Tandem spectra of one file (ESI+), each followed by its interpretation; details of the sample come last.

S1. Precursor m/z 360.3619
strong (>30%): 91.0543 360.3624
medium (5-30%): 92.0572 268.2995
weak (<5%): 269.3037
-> [M]+ of C25H46N: Cetalkonium, CCCCCCCCCCCCCCCC[N+](C)(C)Cc1ccccc1, or an isomer much like it. Class: Benzene and substituted derivatives. Confidence 0.94. tR 15.0 min.
Structure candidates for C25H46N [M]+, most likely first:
Cetalkonium, CCCCCCCCCCCCCCCC[N+](C)(C)Cc1ccccc1 (94%)
something else (6%)

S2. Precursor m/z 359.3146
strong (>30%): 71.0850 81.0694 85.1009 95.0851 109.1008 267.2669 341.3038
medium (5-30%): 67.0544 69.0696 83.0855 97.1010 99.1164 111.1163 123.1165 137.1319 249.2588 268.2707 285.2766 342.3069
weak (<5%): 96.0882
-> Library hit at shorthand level: MG 18:0 | C21H42O4 | [M+H]+. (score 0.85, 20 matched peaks). tR 16.4 min.

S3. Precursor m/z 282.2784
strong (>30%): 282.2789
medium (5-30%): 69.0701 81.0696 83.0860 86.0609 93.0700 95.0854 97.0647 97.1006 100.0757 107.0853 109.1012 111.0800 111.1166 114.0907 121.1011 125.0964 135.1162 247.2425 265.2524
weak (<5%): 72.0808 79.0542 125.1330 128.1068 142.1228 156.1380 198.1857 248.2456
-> [M+H]+ of C18H35NO. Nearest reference: FA 18:1 amide; the fit is partial. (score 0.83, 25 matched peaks). tR 14.8 min.

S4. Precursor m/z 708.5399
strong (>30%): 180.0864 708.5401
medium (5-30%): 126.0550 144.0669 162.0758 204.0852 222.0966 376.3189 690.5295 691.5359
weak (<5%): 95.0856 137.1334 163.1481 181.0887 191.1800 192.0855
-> [M+H]+ of Bacteriohopanetetrol carbapseudopentose ether (C41H73NO8); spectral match. CC(CCC(O)C(O)C(O)COC1C(N)C(O)C(O)C1(O)CO)C1CCC2(C)C1CCC1(C)C2CCC2C3(C)CCCC(C)(C)C3CCC21C. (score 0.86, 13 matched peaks). tR 15.1 min.

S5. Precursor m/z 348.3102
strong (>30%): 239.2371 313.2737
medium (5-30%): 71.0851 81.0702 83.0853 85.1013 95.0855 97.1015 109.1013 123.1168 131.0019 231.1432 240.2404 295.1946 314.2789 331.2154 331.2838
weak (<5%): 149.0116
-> Level 3: C19H38O4 | [M+NH4]+ | MG 16:0 or isomer. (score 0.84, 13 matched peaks). tR 14.6 min.

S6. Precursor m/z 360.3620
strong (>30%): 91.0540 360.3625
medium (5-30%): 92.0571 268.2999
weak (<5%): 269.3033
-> [M]+ of C25H46N: Cetalkonium, CCCCCCCCCCCCCCCC[N+](C)(C)Cc1ccccc1, or an isomer much like it. Confidence 0.95. tR 14.7 min.
Structure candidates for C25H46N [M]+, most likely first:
Cetalkonium, CCCCCCCCCCCCCCCC[N+](C)(C)Cc1ccccc1 (95%)
something else (5%)

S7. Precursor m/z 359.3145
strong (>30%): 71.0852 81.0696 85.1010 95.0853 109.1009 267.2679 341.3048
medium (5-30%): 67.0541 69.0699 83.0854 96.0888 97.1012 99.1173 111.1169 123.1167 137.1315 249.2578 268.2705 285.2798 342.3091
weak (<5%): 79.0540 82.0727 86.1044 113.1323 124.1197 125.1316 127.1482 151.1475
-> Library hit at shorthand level: MG 18:0 | C21H42O4 | [M+H]+. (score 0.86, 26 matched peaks). tR 16.1 min.

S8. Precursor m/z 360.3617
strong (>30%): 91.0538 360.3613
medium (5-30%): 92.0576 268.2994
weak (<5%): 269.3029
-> [M]+ of C25H46N: Cetalkonium, CCCCCCCCCCCCCCCC[N+](C)(C)Cc1ccccc1, or an isomer much like it. Class: Benzene and substituted derivatives. Confidence 0.95. tR 14.7 min.
Structure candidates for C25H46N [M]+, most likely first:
Cetalkonium, CCCCCCCCCCCCCCCC[N+](C)(C)Cc1ccccc1 (95%)
something else (5%)

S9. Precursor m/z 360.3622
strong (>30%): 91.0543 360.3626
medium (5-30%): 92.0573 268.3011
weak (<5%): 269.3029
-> [M]+ of C25H46N: Cetalkonium, CCCCCCCCCCCCCCCC[N+](C)(C)Cc1ccccc1, or an isomer much like it. Confidence 0.94. tR 14.7 min.
Structure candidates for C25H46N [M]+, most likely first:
Cetalkonium, CCCCCCCCCCCCCCCC[N+](C)(C)Cc1ccccc1 (94%)
something else (6%)

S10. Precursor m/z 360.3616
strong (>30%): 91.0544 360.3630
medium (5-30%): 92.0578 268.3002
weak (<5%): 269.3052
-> [M]+ of C25H46N: Cetalkonium, CCCCCCCCCCCCCCCC[N+](C)(C)Cc1ccccc1, or an isomer much like it. Class: Benzene and substituted derivatives. Confidence 0.94. tR 14.9 min.
Structure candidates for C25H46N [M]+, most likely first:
Cetalkonium, CCCCCCCCCCCCCCCC[N+](C)(C)Cc1ccccc1 (94%)
something else (6%)

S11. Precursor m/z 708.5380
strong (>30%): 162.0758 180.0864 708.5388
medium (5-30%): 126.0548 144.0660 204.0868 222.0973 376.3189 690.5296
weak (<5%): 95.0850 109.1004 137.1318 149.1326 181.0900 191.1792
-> Neutral formula C41H73NO8 ([M+H]+); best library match Bacteriohopanetetrol carbapseudopentose ether, SMILES CC(CCC(O)C(O)C(O)COC1C(N)C(O)C(O)C1(O)CO)C1CCC2(C)C1CCC1(C)C2CCC2C3(C)CCCC(C)(C)C3CCC21C. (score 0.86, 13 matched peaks). tR 15.1 min.

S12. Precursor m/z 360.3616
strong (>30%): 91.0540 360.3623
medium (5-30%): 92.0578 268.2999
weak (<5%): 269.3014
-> [M]+ of C25H46N: Cetalkonium, CCCCCCCCCCCCCCCC[N+](C)(C)Cc1ccccc1, or an isomer much like it. Confidence 0.94. tR 14.9 min.
Structure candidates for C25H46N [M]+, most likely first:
Cetalkonium, CCCCCCCCCCCCCCCC[N+](C)(C)Cc1ccccc1 (94%)
something else (6%)

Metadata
Organism: Burkholderia cenocepacia
MS platform: impact II
Genotype: hmgA mutant (pyomelanin-producing)
Medium: M9 minimal medium
Method: positive mode, impact II
Strain: K56-2
Extract: C18 SPE
Study: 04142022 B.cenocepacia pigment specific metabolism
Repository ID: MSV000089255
